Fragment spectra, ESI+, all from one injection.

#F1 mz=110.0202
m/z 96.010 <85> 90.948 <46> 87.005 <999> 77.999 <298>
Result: No confident match or formula. RT 17.6 min.

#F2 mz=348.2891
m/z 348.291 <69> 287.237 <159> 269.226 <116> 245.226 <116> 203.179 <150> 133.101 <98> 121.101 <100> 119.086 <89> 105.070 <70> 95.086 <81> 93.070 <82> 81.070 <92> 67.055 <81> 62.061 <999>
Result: N-acylethanolamine; NAE 20:4; C22H37NO2; [M+H]+. RT 17.6 min.
Peaks:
- 348.291 precursor
- 287.237 C20H31O+ (C2H7NO lost)
- 203.179 C15H23+
- 133.101 C10H13+
- 121.101 C9H13+
- 119.086 C9H11+
- 105.070 C8H9+
- 95.086 C7H11+
- 93.070 C7H9+
- 81.070 C6H9+
- 67.055 C5H7+
- 62.061 C2H8NO+

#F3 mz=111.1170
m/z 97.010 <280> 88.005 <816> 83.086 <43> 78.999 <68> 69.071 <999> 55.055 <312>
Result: Composition C8H15+; not identified further. RT 17.7 min.
Peaks:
- 83.086 C6H11+ (C2H4 lost)
- 69.071 C5H9+ (C3H6 lost)
- 55.055 C4H7+ (C4H8 lost)

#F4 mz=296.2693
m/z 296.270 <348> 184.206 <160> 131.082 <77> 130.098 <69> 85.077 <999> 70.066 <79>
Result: Level 4: C17H33N3O | [M+H]+. RT 17.7 min.
Peaks:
- 296.270 precursor
- 184.206 C12H26N+
- 130.098 C5H12N3O+
- 85.077 C4H9N2+
- 70.066 C4H8N+

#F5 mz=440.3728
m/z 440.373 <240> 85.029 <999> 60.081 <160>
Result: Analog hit: CAR 18:2 | [M+H]+ | delta +16.0313 | +CH4. Ion C26H50NO4+, neutral C26H49NO4. RT 17.7 min.
Peaks:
- 440.373 precursor
- 85.029 C4H5O2+
- 60.081 C3H10N+

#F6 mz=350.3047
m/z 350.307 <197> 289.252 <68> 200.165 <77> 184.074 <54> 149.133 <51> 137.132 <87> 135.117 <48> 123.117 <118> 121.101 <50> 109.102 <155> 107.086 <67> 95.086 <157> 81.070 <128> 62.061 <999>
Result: N-acylethanolamine; NAE 20:3; C22H39NO2; [M+H]+. RT 17.8 min.
Peaks:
- 350.307 precursor
- 200.165 C11H22NO2+
- 149.133 C11H17+
- 137.132 C10H17+
- 135.117 C10H15+
- 123.117 C9H15+
- 121.101 C9H13+
- 109.102 C8H13+
- 107.086 C8H11+
- 95.086 C7H11+
- 81.070 C6H9+
- 62.061 C2H8NO+

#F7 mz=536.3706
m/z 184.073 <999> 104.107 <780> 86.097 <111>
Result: [M+H]+ of LPC 19:1, C27H54NO7P (rule-based lipid annotation). RT 17.8 min.
Peaks:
- 184.073 C5H15NO4P+
- 104.107 C5H14NO+
- 86.097 C5H12N+

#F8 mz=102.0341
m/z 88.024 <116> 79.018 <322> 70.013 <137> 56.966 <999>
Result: No annotation. RT 17.9 min.

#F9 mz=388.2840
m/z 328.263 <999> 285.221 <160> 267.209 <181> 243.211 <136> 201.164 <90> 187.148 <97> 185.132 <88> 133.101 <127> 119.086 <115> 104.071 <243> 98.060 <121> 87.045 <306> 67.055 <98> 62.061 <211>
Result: Composition C24H38NO3+; not identified further. RT 18.0 min.
Peaks:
- 328.263 C22H34NO+ (C2H4O2 lost)
- 285.221 C20H29O+
- 243.211 C18H27+
- 201.164 C15H21+
- 187.148 C14H19+
- 185.132 C14H17+
- 133.101 C10H13+
- 119.086 C9H11+
- 104.071 C4H10NO2+
- 98.060 C5H8NO+
- 87.045 C4H7O2+
- 67.055 C5H7+
- 62.061 C2H8NO+

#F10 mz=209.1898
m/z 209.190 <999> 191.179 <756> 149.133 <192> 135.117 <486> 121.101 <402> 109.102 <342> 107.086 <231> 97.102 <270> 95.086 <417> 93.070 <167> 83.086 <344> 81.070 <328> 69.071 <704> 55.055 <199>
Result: Composition C14H25O+; not identified further. Likely class: Fatty Acyls. RT 18.0 min.
Peaks:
- 209.190 precursor
- 191.179 C14H23+ (H2O lost)
- 149.133 C11H17+ (C3H8O lost)
- 135.117 C10H15+ (C4H10O lost)
- 121.101 C9H13+ (C5H12O lost)
- 109.102 C8H13+
- 107.086 C8H11+
- 97.102 C7H13+
- 95.086 C7H11+
- 93.070 C7H9+
- 83.086 C6H11+
- 81.070 C6H9+
- 69.071 C5H9+
- 55.055 C4H7+

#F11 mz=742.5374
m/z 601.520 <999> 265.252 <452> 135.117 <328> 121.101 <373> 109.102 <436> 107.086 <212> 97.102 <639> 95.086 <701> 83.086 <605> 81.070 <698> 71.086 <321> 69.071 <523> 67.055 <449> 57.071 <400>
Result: Composition C41H77NO8P+; not identified further. Likely class: Glycerophospholipids. RT 18.0 min.
Peaks:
- 601.520 C39H69O4+
- 135.117 C10H15+
- 121.101 C9H13+
- 109.102 C8H13+
- 107.086 C8H11+
- 97.102 C7H13+
- 95.086 C7H11+
- 83.086 C6H11+
- 81.070 C6H9+
- 71.086 C5H11+
- 69.071 C5H9+
- 67.055 C5H7+
- 57.071 C4H9+

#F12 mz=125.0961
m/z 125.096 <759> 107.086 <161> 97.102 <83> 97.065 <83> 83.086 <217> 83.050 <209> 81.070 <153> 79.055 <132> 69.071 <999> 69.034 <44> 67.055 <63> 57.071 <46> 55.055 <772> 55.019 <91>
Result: Composition C8H13O+; not identified further. RT 18.0 min.
Peaks:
- 125.096 precursor
- 107.086 C8H11+ (H2O lost)
- 97.102 C7H13+ (CO lost)
- 97.065 C6H9O+ (C2H4 lost)
- 83.086 C6H11+ (C2H2O lost)
- 83.050 C5H7O+ (C3H6 lost)
- 81.070 C6H9+ (C2H4O lost)
- 79.055 C6H7+ (C2H6O lost)
- 69.071 C5H9+ (C3H4O lost)
- 69.034 C4H5O+ (C4H8 lost)
- 67.055 C5H7+ (C3H6O lost)
- 57.071 C4H9+ (C4H4O lost)
- 55.055 C4H7+ (C4H6O lost)
- 55.019 C3H3O+ (C5H10 lost)

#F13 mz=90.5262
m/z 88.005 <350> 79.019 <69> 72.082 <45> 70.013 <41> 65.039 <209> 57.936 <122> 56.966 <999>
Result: Unknown. RT 18.1 min.

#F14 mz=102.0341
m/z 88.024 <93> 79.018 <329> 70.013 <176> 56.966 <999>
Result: Not annotated. RT 18.1 min.

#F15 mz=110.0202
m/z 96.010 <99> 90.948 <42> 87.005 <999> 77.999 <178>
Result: Unknown. RT 18.1 min.

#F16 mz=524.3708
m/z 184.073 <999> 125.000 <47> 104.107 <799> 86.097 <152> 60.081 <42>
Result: Fragments are those of a lysophosphatidylcholine. Mass fits LPC 18:0, C26H54NO7P, as [M+H]+. The spectrum gives chain length, not branching or attachment site. RT 18.2 min.
Peaks:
- 184.073 C5H15NO4P+
- 125.000 C2H6O4P+
- 104.107 C5H14NO+
- 86.097 C5H12N+
- 60.081 C3H10N+

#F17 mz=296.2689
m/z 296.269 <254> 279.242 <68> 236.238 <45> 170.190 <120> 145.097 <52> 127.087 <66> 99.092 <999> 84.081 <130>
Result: Formula C17H33N3O ([M+H]+), rings plus double bonds: 3. No structure assigned. RT 18.2 min.
Peaks:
- 296.269 precursor
- 236.238 C16H30N+ (CH4N2O lost)
- 127.087 C6H11N2O+
- 99.092 C5H11N2+
- 84.081 C5H10N+

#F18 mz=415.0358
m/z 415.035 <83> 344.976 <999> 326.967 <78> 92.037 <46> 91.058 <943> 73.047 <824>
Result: No annotation. RT 18.3 min.

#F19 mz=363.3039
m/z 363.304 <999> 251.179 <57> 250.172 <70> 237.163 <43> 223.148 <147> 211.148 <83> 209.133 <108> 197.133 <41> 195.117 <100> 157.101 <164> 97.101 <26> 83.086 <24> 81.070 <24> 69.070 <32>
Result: Composition C27H39+; not identified further. RT 18.5 min.
Peaks:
- 363.304 precursor
- 251.179 C19H23+
- 250.172 C19H22+•
- 223.148 C17H19+
- 211.148 C16H19+
- 209.133 C16H17+
- 197.133 C15H17+
- 195.117 C15H15+
- 157.101 C12H13+
- 97.101 C7H13+
- 83.086 C6H11+
- 81.070 C6H9+
- 69.070 C5H9+

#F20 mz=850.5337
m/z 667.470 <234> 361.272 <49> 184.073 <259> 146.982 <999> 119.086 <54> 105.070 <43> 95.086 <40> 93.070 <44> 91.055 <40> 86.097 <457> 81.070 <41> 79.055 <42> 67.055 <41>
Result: C48H78NNaO8P+; most likely C48H78NO8P as [M+Na]+. No structure assigned. RT 18.6 min.
Peaks:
- 361.272 C21H38NaO3+
- 146.982 C2H5NaO4P+
- 119.086 C9H11+
- 105.070 C8H9+
- 95.086 C7H11+
- 93.070 C7H9+
- 91.055 C7H7+
- 86.097 C5H12N+
- 81.070 C6H9+
- 79.055 C6H7+
- 67.055 C5H7+

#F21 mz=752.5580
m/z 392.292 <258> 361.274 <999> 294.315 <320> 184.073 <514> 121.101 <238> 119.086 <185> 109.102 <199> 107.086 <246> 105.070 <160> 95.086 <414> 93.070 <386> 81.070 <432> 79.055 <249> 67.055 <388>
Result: Composition C43H79NO7P+; not identified further. Likely class: Glycerophospholipids. RT 18.6 min.
Peaks:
- 392.292 C24H40O4+•
- 361.274 C23H37O3+
- 294.315 C20H40N+
- 184.073 C5H15NO4P+
- 121.101 C9H13+
- 119.086 C9H11+
- 109.102 C8H13+
- 107.086 C8H11+
- 105.070 C8H9+
- 95.086 C7H11+
- 93.070 C7H9+
- 81.070 C6H9+
- 79.055 C6H7+
- 67.055 C5H7+

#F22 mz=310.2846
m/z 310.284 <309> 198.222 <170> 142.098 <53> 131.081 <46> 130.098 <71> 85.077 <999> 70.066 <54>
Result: Tentative composition C18H36N3O+. RT 18.7 min.
Peaks:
- 310.284 precursor
- 198.222 C13H28N+
- 142.098 C6H12N3O+
- 130.098 C5H12N3O+
- 85.077 C4H9N2+
- 70.066 C4H8N+

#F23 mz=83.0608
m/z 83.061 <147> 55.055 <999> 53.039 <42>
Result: Not annotated. RT 18.7 min.

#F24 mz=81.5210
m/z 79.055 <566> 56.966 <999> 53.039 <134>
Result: Unassigned. RT 18.8 min.

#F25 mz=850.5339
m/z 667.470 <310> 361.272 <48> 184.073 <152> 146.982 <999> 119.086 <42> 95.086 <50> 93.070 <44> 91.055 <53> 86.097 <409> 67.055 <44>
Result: C48H78NNaO8P+; most likely C48H78NO8P as [M+Na]+. No structure assigned. RT 19.0 min.
Peaks:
- 361.272 C21H38NaO3+
- 146.982 C2H5NaO4P+
- 119.086 C9H11+
- 95.086 C7H11+
- 93.070 C7H9+
- 91.055 C7H7+
- 86.097 C5H12N+
- 67.055 C5H7+

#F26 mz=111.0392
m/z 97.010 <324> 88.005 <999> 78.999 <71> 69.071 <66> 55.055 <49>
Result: Unassigned. RT 19.0 min.

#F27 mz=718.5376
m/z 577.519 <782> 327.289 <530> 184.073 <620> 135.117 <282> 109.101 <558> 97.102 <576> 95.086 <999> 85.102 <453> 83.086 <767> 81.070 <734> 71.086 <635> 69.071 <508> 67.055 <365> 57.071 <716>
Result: Composition C39H77NO8P+; not identified further. Likely class: Glycerophospholipids. RT 19.0 min.
Peaks:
- 577.519 C37H69O4+
- 184.073 C5H15NO4P+
- 135.117 C10H15+
- 109.101 C8H13+
- 97.102 C7H13+
- 95.086 C7H11+
- 85.102 C6H13+
- 83.086 C6H11+
- 81.070 C6H9+
- 71.086 C5H11+
- 69.071 C5H9+
- 67.055 C5H7+
- 57.071 C4H9+

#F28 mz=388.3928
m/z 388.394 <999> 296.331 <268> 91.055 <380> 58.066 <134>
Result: N-Benzyldimethylstearyl ammonium, CCCCCCCCCCCCCCCCCC[N+](C)(C)Cc1ccccc1 or a close isomer (C27H50N, [M]+). Likely class: Benzene and substituted derivatives. RT 19.1 min.
Peaks:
- 388.394 precursor
- 296.331 C20H42N+ (C7H8 lost)
- 91.055 C7H7+
- 58.066 C3H8N+
Possible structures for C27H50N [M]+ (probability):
- 97% N-Benzyldimethylstearyl ammonium, CCCCCCCCCCCCCCCCCC[N+](C)(C)Cc1ccccc1
- 3% other

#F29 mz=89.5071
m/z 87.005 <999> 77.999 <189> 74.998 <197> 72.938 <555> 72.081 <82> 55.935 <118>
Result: Unknown. RT 19.2 min.

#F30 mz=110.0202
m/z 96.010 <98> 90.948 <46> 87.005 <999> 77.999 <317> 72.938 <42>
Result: No annotation. RT 19.2 min.

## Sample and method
Sample origin: Caenorhabditis elegans
Instrument: Q Exactive HF
This injection: genotype: wild type (N2); material: spent medium (exo-metabolome); method: MS2 acquisition: top5
Project: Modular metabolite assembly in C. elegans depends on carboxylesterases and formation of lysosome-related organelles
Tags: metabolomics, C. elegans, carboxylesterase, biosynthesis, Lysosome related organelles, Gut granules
